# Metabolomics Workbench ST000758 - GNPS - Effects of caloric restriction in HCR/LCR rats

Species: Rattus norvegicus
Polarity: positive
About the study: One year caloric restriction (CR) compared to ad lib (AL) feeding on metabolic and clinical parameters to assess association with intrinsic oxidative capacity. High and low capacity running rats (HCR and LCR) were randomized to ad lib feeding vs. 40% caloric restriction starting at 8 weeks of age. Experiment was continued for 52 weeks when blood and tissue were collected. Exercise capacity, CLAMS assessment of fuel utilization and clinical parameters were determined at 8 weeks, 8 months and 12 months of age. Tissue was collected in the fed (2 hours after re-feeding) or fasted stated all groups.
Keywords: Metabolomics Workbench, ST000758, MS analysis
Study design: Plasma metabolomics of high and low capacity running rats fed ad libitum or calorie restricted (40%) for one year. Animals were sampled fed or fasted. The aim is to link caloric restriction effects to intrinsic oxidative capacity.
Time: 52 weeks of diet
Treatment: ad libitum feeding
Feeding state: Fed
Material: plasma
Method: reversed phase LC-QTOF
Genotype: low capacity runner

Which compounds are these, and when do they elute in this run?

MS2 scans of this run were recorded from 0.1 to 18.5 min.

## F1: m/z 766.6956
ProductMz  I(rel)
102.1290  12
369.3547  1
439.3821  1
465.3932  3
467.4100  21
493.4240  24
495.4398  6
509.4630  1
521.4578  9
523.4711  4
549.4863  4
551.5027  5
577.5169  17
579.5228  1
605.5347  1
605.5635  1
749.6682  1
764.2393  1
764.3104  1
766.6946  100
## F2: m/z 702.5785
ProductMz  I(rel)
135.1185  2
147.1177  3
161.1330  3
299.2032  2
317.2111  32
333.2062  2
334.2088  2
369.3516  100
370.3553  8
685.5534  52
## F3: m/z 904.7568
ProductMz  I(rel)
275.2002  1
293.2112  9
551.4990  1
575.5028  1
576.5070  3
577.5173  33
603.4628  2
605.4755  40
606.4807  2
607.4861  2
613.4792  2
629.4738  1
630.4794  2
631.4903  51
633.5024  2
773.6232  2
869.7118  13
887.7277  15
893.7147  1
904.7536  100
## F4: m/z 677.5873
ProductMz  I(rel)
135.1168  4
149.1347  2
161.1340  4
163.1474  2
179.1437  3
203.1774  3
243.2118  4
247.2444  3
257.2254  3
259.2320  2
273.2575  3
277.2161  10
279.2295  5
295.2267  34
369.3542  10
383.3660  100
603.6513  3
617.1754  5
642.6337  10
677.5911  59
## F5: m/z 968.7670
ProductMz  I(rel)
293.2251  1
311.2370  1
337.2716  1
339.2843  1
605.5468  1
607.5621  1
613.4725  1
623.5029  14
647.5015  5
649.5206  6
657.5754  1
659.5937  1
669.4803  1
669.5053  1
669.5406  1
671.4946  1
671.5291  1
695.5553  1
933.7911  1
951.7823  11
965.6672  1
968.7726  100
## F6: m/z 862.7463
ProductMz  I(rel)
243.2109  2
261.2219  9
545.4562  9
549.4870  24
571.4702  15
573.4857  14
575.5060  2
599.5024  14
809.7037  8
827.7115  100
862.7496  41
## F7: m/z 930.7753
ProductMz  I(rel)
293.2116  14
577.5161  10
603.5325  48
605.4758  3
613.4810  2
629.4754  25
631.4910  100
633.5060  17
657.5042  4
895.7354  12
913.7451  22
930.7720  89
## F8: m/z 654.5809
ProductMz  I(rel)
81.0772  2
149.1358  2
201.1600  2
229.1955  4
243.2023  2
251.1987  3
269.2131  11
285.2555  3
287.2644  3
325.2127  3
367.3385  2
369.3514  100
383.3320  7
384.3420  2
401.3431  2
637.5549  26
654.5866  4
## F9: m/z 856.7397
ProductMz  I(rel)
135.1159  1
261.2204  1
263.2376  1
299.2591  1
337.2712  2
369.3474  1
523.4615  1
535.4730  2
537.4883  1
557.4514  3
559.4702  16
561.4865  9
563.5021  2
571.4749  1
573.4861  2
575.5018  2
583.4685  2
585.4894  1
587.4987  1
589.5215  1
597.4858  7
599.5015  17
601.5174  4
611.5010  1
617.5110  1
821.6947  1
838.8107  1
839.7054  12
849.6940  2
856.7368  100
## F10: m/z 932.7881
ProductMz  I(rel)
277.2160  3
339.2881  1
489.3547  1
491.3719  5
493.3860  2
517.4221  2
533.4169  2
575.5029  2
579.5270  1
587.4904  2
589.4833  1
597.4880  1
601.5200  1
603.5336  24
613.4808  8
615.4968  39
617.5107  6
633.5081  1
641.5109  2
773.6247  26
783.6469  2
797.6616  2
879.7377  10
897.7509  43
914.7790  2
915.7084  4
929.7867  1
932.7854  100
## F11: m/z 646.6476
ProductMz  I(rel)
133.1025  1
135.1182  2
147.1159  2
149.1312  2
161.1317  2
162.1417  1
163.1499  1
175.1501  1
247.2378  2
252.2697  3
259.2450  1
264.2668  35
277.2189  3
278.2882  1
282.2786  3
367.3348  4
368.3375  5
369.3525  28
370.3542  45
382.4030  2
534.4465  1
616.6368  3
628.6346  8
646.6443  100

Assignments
F1 (766.6956): The ion is C47H92NO6+. Likely class: Glycerolipids. Retention time: 9.9 min.
Fragment ions: 766.6946 C47H92NO6+ (precursor); 577.5169 C37H69O4+; 551.5027 C35H67O4+; 549.4863 C35H65O4+; 523.4711 C33H63O4+; 521.4578 C33H61O4+; 495.4398 C31H59O4+; 493.4240 C31H57O4+; 467.4100 C29H55O4+; 465.3932 C29H53O4+; 439.3821 C27H51O4+; 369.3547 C27H45+
F2 (702.5785): The ion is C45H77NNaO3+. This ion alone may not settle the call. Retention time: 9.2 min.
Fragment ions: 685.5534 C45H74NaO3+
F3 (904.7568): The ion is best explained as C55H102NO8+. Retention time: 9.1 min.
Fragment ions: 904.7536 C55H102NO8+ (precursor); 605.4755 C37H65O6+; 577.5173 C37H69O4+; 293.2112 C18H29O3+
F4 (677.5873): Ion C46H77O3+, likely [M+H]+ of C46H76O3; structure open. Likely class: Steroids and steroid derivatives. Retention time: 9.7 min.
Structure candidates for C46H76O3 [M+H]+, most likely first: 0.07 CCCCCc1oc(CCCCCCC(=O)OC2CCC3(C)C(=CCC4C3CCC3(C)C(C(C)CCCCC(C)C)CCC43)C2)c(C)c1C (in silico); 0.03 CCCCCC(=O)C=CC=CCCCCCCCC(=O)OC1CCC2(C)C(=CCC3C2CCC2(C)C(C(C)CCCCC(C)C)CCC32)C1 (in silico); 0.90 something else
Fragment ions: 677.5911 C46H77O3+ (precursor); 383.3660 C28H47+; 369.3542 C27H45+; 295.2267 C18H31O3+; 277.2161 C18H29O2+
F5 (968.7670): Level 3: TG 60:12 | C63H98O6 | [M+NH4]+. Retention time: 9.9 min.
Fragment ions: 968.7726 C63H102NO6+ (precursor); 669.4803 C44H63NO4+•; 649.5206 C43H69O4+; 647.5015 C43H67O4+; 623.5029 C41H67O4+; 311.2370 C22H31O+
F6 (862.7463): Ion C53H100NO7+, likely [M+NH4]+ of C53H96O7; structure open. Retention time: 9.0 min.
Fragment ions: 862.7496 C53H100NO7+ (precursor); 827.7115 C53H95O6+; 809.7037 C53H93O5+; 573.4857 C37H65O4+; 549.4870 C35H65O4+; 545.4562 C35H61O4+; 261.2219 C18H29O+
F7 (930.7753): Best ion formula, uncertain: C57H104NO8+. Retention time: 9.1 min.
Fragment ions: 930.7720 C57H104NO8+ (precursor); 895.7354 C57H99O7+; 631.4910 C39H67O6+; 629.4754 C39H65O6+; 603.5325 C39H71O4+; 293.2116 C18H29O3+
F8 (654.5809): The ion is C43H76NO3+. Likely class: Steroids and steroid derivatives. Retention time: 9.6 min.
Fragment ions: 654.5866 C43H76NO3+ (precursor); 637.5549 C43H73O3+; 383.3320 C27H43O+; 369.3514 C27H45+; 269.2131 C16H29O3+; 229.1955 C17H25+
F9 (856.7397): The ion is C54H98NO6+. Likely class: Glycerolipids. Retention time: 10.0 min.
Fragment ions: 856.7368 C54H98NO6+ (precursor); 611.5010 C40H67O4+; 601.5174 C39H69O4+; 599.5015 C39H67O4+; 597.4858 C39H65O4+; 589.5215 C38H69O4+; 585.4894 C38H65O4+; 575.5018 C37H67O4+; 573.4861 C37H65O4+; 571.4749 C37H63O4+; 563.5021 C36H67O4+; 561.4865 C36H65O4+; 559.4702 C36H63O4+; 535.4730 C34H63O4+; 261.2204 C18H29O+
F10 (932.7881): The ion is best explained as C57H106NO8+. Retention time: 8.9 min.
Fragment ions: 932.7854 C57H106NO8+ (precursor); 914.7790 C57H104NO7+; 897.7509 C57H101O7+; 615.4968 C39H67O5+; 603.5336 C39H71O4+; 491.3719 C30H51O5+; 277.2160 C18H29O2+
F11 (646.6476): Level 3: Cer 18:1;O2/25:0 | C43H85NO3 | [M+H-H2O]+. Double-bond positions are not determined. Retention time: 9.1 min.
Fragment ions: 646.6443 C43H84NO2+ (precursor); 616.6368 C42H82NO+; 382.4030 C25H52NO+; 282.2786 C18H36NO+; 252.2697 C17H34N+
